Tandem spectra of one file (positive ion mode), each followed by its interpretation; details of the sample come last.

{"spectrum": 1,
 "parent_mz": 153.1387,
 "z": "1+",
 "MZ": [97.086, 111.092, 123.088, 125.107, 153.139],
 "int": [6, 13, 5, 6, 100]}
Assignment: Composition C9H17N2+; not identified further. Confidence 0.99. It comes off at 678 s.
Assigned peaks: 153.139 = precursor | 125.107 = C7H13N2+ (C2H4 lost) | 111.092 = C6H11N2+ (C3H6 lost)

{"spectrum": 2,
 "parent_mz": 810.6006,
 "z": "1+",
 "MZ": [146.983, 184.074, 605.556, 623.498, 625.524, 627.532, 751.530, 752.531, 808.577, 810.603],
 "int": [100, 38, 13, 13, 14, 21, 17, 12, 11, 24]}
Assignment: [M+H]+ of PC 38:4, C46H84NO8P. Confidence 0.91. It comes off at 604 s.
Assigned peaks: 810.603 = precursor | 751.530 = C43H76O8P+ (C3H9N lost) | 627.532 = C41H71O4+ | 623.498 = C34H72O7P+ | 605.556 = C36H78O4P+ | 146.983 = C4H4O4P+

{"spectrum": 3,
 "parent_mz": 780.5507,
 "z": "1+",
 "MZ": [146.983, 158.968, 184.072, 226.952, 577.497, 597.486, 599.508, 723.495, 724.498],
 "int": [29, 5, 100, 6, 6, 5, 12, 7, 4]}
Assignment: [M+H]+ of PC 36:5, C44H78NO8P. Confidence 0.92. It comes off at 628 s.
Assigned peaks: 723.495 = C41H72O8P+ (C3H7N lost) | 184.072 = C5H15NO4P+ | 158.968 = CH4O7P+ | 146.983 = C4H4O4P+

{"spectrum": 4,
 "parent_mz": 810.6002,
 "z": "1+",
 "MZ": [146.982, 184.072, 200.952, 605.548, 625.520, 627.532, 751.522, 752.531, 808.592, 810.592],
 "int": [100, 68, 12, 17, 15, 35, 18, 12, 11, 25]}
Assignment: Composition C44H86NNaO8P+; not identified further. Likely class: Glycerophospholipids. Confidence 0.95. It comes off at 727 s.
Assigned peaks: 810.592 = precursor | 751.522 = C41H77NaO8P+ (C3H9N lost) | 146.982 = C2H5NaO4P+

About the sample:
Source given for the study: animalia
Acquired on: maXis
Preparation in this study: Bile extracts, positive mode LC-MS/MS on a Bruker maXis instrument.
Method: positive mode LC-MS/MS, maXis
Material: bile
Project: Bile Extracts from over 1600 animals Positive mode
Keywords: Bile Acids, Animals, Bile Salts
